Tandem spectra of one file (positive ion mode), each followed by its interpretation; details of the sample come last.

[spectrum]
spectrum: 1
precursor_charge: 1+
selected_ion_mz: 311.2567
67.055 : 539 <C5H7+>
69.070 : 207 <C5H9+>
81.070 : 978 <C6H9+>
95.085 : 1000 <C7H11+>
109.101 : 554 <C8H13+>
121.101 : 297 <C9H13+>
123.117 : 264 <C9H15+>
135.117 : 219 <C10H15+>
161.132 : 201 <C12H17+>
279.231 : 212 <C18H31O2+ (loss of CH4O)>
Composition C19H35O3+; not identified further. Class: Fatty Acyls. Estimated probability 1.00. Elutes at 309 s.

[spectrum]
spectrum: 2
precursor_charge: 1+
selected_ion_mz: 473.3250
95.085 : 566 <C7H11+>
109.101 : 383 <C8H13+>
119.085 : 413 <C9H11+>
121.101 : 504 <C9H13+>
147.117 : 401 <C11H15+>
161.132 : 496 <C12H17+>
175.148 : 492 <C13H19+>
177.164 : 1000 <C13H21+>
187.148 : 518 <C14H19+>
189.164 : 527 <C14H21+>
Ion C29H45O5+, likely [M+H]+ of C29H44O5; structure open. Estimated probability 0.92. Elutes at 287 s.

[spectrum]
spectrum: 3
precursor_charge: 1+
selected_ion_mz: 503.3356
95.085 : 1000 <C7H11+>
107.085 : 823 <C8H11+>
109.101 : 703 <C8H13+>
121.101 : 833 <C9H13+>
159.117 : 728 <C12H15+>
161.132 : 979 <C12H17+>
173.132 : 917 <C13H17+>
175.148 : 837 <C13H19+>
187.148 : 796 <C14H19+>
467.317 : 672 <C30H43O4+ (loss of 2 H2O)>
Formula C30H46O6, ion [M+H]+. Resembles ilexgeninA (C12(C)CCC3C(C)(CCC(O)C3(C)C(=O)O)C1CC=C1C3C(C(=O)O)(CCC(C)C3(C)O)CCC12C) but not peak for peak; possibly an isomer. Elutes at 266 s.

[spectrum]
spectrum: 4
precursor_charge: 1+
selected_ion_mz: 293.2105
67.055 : 270 <C5H7+>
81.070 : 429 <C6H9+>
93.070 : 262 <C7H9+>
95.085 : 469 <C7H11+>
107.085 : 266 <C8H11+>
109.101 : 239 <C8H13+>
151.112 : 439 <C10H15O+>
219.174 : 1000 <C15H23O+ (loss of C3H6O2)>
275.200 : 403 <C18H27O2+ (loss of H2O)>
293.211 : 984 <precursor>
Composition C18H29O3+; not identified further. Estimated probability 1.00. Elutes at 306 s.

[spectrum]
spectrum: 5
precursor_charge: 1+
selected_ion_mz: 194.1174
58.066 : 166 <C3H8N+>
89.060 : 47
107.049 : 32 <C7H7O+ (loss of C4H9NO)>
123.117 : 70 <C9H15+ (loss of C2HNO2)>
135.044 : 526 <C8H7O2+ (loss of C3H9N)>
135.117 : 32 <C10H15+ (loss of CHNO2)>
136.047 : 46
145.028 : 52
177.054 : 85
194.117 : 1000 <precursor>
Composition C11H16NO2+; not identified further. Estimated probability 1.00. Elutes at 271 s.
Chance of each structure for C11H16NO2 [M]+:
- (4-carboxyphenyl)methyl-trimethylazanium, C[N+](C)(C)Cc1ccc(C(=O)O)cc1 (0.15)
- other (0.85)

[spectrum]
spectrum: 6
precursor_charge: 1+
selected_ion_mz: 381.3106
70.065 : 146 <C4H8N+>
72.081 : 640 <C4H10N+>
95.085 : 223 <C7H11+>
109.101 : 147 <C8H13+>
126.091 : 387 <C7H12NO+>
269.190 : 157
346.273 : 455 <C22H36NO2+ (loss of H2O + NH3)>
363.301 : 1000 <C22H39N2O2+ (loss of H2O)>
364.303 : 238
381.311 : 690 <precursor>
Composition C22H41N2O3+; not identified further. Estimated probability 0.99. Elutes at 262 s.

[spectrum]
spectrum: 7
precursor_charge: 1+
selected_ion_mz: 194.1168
58.066 : 147 <C3H8N+>
81.070 : 49 <C6H9+>
89.060 : 38
95.086 : 42 <C7H11+ (loss of C4H5NO2)>
135.044 : 510 <C8H7O2+ (loss of C3H9N)>
135.117 : 47 <C10H15+ (loss of CHNO2)>
136.047 : 56
145.028 : 59
177.055 : 105
194.117 : 1000 <precursor>
Composition C11H16NO2+; not identified further. Estimated probability 1.00. Elutes at 281 s.
Chance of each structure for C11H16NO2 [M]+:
- (4-carboxyphenyl)methyl-trimethylazanium, C[N+](C)(C)Cc1ccc(C(=O)O)cc1 (0.15)
- other (0.85)

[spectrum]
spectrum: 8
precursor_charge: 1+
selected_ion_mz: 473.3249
95.085 : 679 <C7H11+>
109.101 : 521 <C8H13+>
119.085 : 437 <C9H11+>
121.101 : 628 <C9H13+>
149.096 : 795 <C10H13O+>
149.132 : 495 <C11H17+>
173.132 : 511 <C13H17+>
177.164 : 1000 <C13H21+>
185.132 : 528 <C14H17+>
187.148 : 529 <C14H19+>
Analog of Platanic acid (CC(=O)C1CCC2(C(=O)O)CCC3(C)C(CCC4C5(C)CCC(O)C(C)(C)C5CCC43C)C12); mass difference +13.9793, +O -H2. Ion C29H45O5+, neutral C29H44O5. Likely change: CH2 oxidized to a carbonyl. The link is tentative. Elutes at 275 s.

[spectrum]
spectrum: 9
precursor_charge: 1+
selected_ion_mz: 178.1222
58.066 : 194 <C3H8N+>
81.070 : 21 <C6H9+ (loss of C5H7NO)>
88.022 : 16
91.054 : 122 <C7H7+ (loss of C4H9NO)>
95.085 : 23 <C7H11+ (loss of C4H5NO)>
119.049 : 499 <C8H7O+ (loss of C3H9N)>
120.052 : 46
121.101 : 17
161.132 : 28
178.122 : 1000 <precursor>
Composition C11H16NO+; not identified further. Estimated probability 1.00. Elutes at 279 s.
Chance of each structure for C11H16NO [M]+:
- (3-formylphenyl)methyl-trimethylazanium, C[N+](C)(C)Cc1cccc(C=O)c1 (0.34)
- (2-formylphenyl)methyl-trimethylazanium, C[N+](C)(C)Cc1ccccc1C=O (0.27)
- trimethyl(phenacyl)azanium, C[N+](C)(C)CC(=O)c1ccccc1 (0.16)
- (4-formylphenyl)methyl-trimethylazanium, C[N+](C)(C)Cc1ccc(C=O)cc1 (0.04)
- other (0.19)

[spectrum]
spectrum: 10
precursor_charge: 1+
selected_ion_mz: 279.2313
67.055 : 624 <C5H7+>
81.070 : 1000 <C6H9+>
93.070 : 173 <C7H9+>
95.085 : 973 <C7H11+>
109.101 : 497 <C8H13+>
121.101 : 274 <C9H13+>
123.117 : 248 <C9H15+>
135.117 : 207 <C10H15+>
261.221 : 194 <C18H29O+ (loss of H2O)>
279.231 : 454 <precursor>
Composition C18H31O2+; not identified further. Estimated probability 1.00. Elutes at 276 s.

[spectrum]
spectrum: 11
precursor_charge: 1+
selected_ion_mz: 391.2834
147.117 : 307 <C11H15+>
149.023 : 368
161.132 : 314 <C12H17+>
215.179 : 332 <C16H23+>
309.257 : 500 <C23H33+ (loss of CH6O4)>
327.268 : 683 <C23H35O+ (loss of CH2O2 + H2O)>
337.252 : 372 <C24H33O+ (loss of 3 H2O)>
355.263 : 1000 <C24H35O2+ (loss of 2 H2O)>
356.265 : 260
373.273 : 571 <C24H37O3+ (loss of H2O)>
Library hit: 12-Ketolithocholic acid; C24H38O4; [M+H]+; CC(CCC(=O)O)C1CCC2C3CCC4CC(O)CCC4(C)C3CC(=O)C12C. Elutes at 271 s.

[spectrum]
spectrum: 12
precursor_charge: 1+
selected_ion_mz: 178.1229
58.066 : 199 <C3H8N+>
59.073 : 16
91.054 : 118 <C7H7+ (loss of C4H9NO)>
119.049 : 488 <C8H7O+ (loss of C3H9N)>
120.052 : 50
178.122 : 1000 <precursor>
Composition C11H16NO+; not identified further. Estimated probability 1.00. Elutes at 258 s.
Chance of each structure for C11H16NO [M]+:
- (3-formylphenyl)methyl-trimethylazanium, C[N+](C)(C)Cc1cccc(C=O)c1 (0.34)
- (2-formylphenyl)methyl-trimethylazanium, C[N+](C)(C)Cc1ccccc1C=O (0.27)
- trimethyl(phenacyl)azanium, C[N+](C)(C)CC(=O)c1ccccc1 (0.16)
- (4-formylphenyl)methyl-trimethylazanium, C[N+](C)(C)Cc1ccc(C=O)cc1 (0.04)
- other (0.19)

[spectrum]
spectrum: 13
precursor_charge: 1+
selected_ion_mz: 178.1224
58.066 : 205 <C3H8N+>
59.073 : 18
88.022 : 17
91.054 : 110 <C7H7+ (loss of C4H9NO)>
95.085 : 19
119.049 : 466 <C8H7O+ (loss of C3H9N)>
120.052 : 42
121.101 : 22 <C9H13+ (loss of C2H3NO)>
178.122 : 1000 <precursor>
Composition C11H16NO+; not identified further. Estimated probability 1.00. Elutes at 301 s.
Chance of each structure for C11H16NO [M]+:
- (3-formylphenyl)methyl-trimethylazanium, C[N+](C)(C)Cc1cccc(C=O)c1 (0.34)
- (2-formylphenyl)methyl-trimethylazanium, C[N+](C)(C)Cc1ccccc1C=O (0.27)
- trimethyl(phenacyl)azanium, C[N+](C)(C)CC(=O)c1ccccc1 (0.16)
- (4-formylphenyl)methyl-trimethylazanium, C[N+](C)(C)Cc1ccc(C=O)cc1 (0.04)
- other (0.19)

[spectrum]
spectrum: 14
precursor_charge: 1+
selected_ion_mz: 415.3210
95.085 : 424 <C7H11+>
107.085 : 398 <C8H11+>
109.101 : 474 <C8H13+>
119.085 : 1000 <C9H11+>
121.101 : 329 <C9H13+>
133.101 : 371 <C10H13+>
161.133 : 415 <C12H17+>
355.264 : 567 <C24H35O2+ (loss of C3H8O)>
397.310 : 781 <C27H41O2+ (loss of H2O)>
415.323 : 418 <precursor>
Composition C27H43O3+; not identified further. Estimated probability 1.00. Elutes at 290 s.

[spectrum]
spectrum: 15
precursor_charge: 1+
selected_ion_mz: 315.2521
67.055 : 533 <C5H7+>
69.070 : 226 <C5H9+>
81.070 : 1000 <C6H9+>
95.085 : 979 <C7H11+>
109.101 : 628 <C8H13+>
121.101 : 288 <C9H13+>
123.117 : 358 <C9H15+>
135.117 : 216 <C10H15+>
261.221 : 305 <C18H29O+ (loss of 3 H2O)>
279.231 : 720 <C18H31O2+ (loss of 2 H2O)>
Ion C18H35O4+, likely [M+H]+ of C18H34O4; structure open. Estimated probability 0.80. Elutes at 278 s.
Chance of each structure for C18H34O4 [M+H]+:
- 18-hydroxy-(9,10)-epoxy-octadecanoate, O=C(O)CCCCCCCC1OC1CCCCCCCCO (0.10)
- other (0.90)

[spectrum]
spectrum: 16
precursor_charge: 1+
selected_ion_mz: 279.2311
67.055 : 596 <C5H7+>
81.070 : 1000 <C6H9+>
85.101 : 270 <C6H13+>
93.070 : 277 <C7H9+>
95.085 : 931 <C7H11+>
109.101 : 471 <C8H13+>
113.096 : 232 <C7H13O+>
123.117 : 259 <C9H15+>
204.043 : 412
279.231 : 860 <precursor>
Composition C18H31O2+; not identified further. Class: Fatty Acyls. Estimated probability 1.00. Elutes at 263 s.

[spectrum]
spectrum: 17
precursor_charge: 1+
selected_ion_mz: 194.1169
58.066 : 161 <C3H8N+>
95.049 : 120 <C6H7O+ (loss of C5H9NO)>
112.967 : 59
135.044 : 502 <C8H7O2+ (loss of C3H9N)>
139.112 : 103 <C9H15O+ (loss of C2HNO)>
145.028 : 64
149.059 : 70 <C9H9O2+ (loss of C2H7N)>
167.070 : 178
177.054 : 86
194.117 : 1000 <precursor>
Composition C11H16NO2+; not identified further. Estimated probability 0.97. Elutes at 307 s.

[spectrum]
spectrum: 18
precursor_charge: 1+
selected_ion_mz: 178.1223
58.066 : 195 <C3H8N+>
59.073 : 20
91.054 : 116 <C7H7+ (loss of C4H9NO)>
119.049 : 485 <C8H7O+ (loss of C3H9N)>
120.052 : 44
178.122 : 1000 <precursor>
Composition C11H16NO+; not identified further. Class: Benzene and substituted derivatives. Estimated probability 1.00. Elutes at 290 s.
Chance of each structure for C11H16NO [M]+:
- (3-formylphenyl)methyl-trimethylazanium, C[N+](C)(C)Cc1cccc(C=O)c1 (0.34)
- (2-formylphenyl)methyl-trimethylazanium, C[N+](C)(C)Cc1ccccc1C=O (0.27)
- trimethyl(phenacyl)azanium, C[N+](C)(C)CC(=O)c1ccccc1 (0.16)
- (4-formylphenyl)methyl-trimethylazanium, C[N+](C)(C)Cc1ccc(C=O)cc1 (0.04)
- other (0.19)

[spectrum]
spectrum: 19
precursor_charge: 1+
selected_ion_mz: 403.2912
69.034 : 97 <C4H5O+>
81.070 : 71 <C6H9+>
93.070 : 81 <C7H9+>
95.086 : 113 <C7H11+>
105.070 : 789 <C8H9+>
107.085 : 36 <C8H11+>
121.065 : 384 <C8H9O+>
121.101 : 32 <C9H13+>
133.101 : 38 <C10H13+>
403.293 : 1000 <precursor>
Composition C22H40N2NaO3+; not identified further. This ion alone may not settle the call. Estimated probability 0.96. Elutes at 263 s.

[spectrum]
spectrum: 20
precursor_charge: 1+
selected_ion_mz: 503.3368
95.085 : 642 <C7H11+>
119.085 : 1000 <C9H11+>
133.101 : 493 <C10H13+>
159.117 : 567 <C12H15+>
173.132 : 788 <C13H17+>
175.148 : 528 <C13H19+>
187.148 : 952 <C14H19+>
189.163 : 606 <C14H21+>
201.164 : 604 <C15H21+>
421.311 : 652 <C29H41O2+ (loss of CH6O4)>
Ion C30H47O6+, likely [M+H]+ of C30H46O6; structure open. Class: Prenol lipids. Estimated probability 0.94. Elutes at 276 s.

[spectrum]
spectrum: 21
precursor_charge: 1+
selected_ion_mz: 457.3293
95.085 : 1000 <C7H11+>
107.085 : 630 <C8H11+>
109.101 : 548 <C8H13+>
119.085 : 569 <C9H11+>
121.101 : 547 <C9H13+>
133.101 : 561 <C10H13+>
147.117 : 570 <C11H15+>
175.148 : 555 <C13H19+>
187.148 : 587 <C14H19+>
189.163 : 730 <C14H21+>
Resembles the [M+H-H2O]+ spectrum of Asiatic Acid (CC1CCC2(C(=O)O)CCC3(C)C(=CCC4C5(C)CC(O)C(O)C(C)(CO)C5CCC43C)C2C1C, m/z 471.3469); the precursor differs by -CH2. Ion formula C29H45O4+. The formula is firmer than the structure. Elutes at 263 s.

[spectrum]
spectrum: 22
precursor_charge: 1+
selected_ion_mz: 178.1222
57.034 : 34 <C3H5O+>
58.066 : 208 <C3H8N+>
59.073 : 19
88.022 : 17
91.054 : 123 <C7H7+ (loss of C4H9NO)>
119.049 : 470 <C8H7O+ (loss of C3H9N)>
120.052 : 40
178.122 : 1000 <precursor>
Composition C11H16NO+; not identified further. Estimated probability 1.00. Elutes at 268 s.
Chance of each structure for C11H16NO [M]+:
- (3-formylphenyl)methyl-trimethylazanium, C[N+](C)(C)Cc1cccc(C=O)c1 (0.34)
- (2-formylphenyl)methyl-trimethylazanium, C[N+](C)(C)Cc1ccccc1C=O (0.27)
- trimethyl(phenacyl)azanium, C[N+](C)(C)CC(=O)c1ccccc1 (0.16)
- (4-formylphenyl)methyl-trimethylazanium, C[N+](C)(C)Cc1ccc(C=O)cc1 (0.04)
- other (0.19)

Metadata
Organism or sample type: Mus musculus
Mass spectrometer: Q Exactive
Preparation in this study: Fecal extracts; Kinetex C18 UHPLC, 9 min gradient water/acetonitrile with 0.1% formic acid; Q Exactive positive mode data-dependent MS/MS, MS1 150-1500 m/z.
Material: feces
Method: C18 UHPLC, Q Exactive, positive mode
Strain: C57BL/6N
Project: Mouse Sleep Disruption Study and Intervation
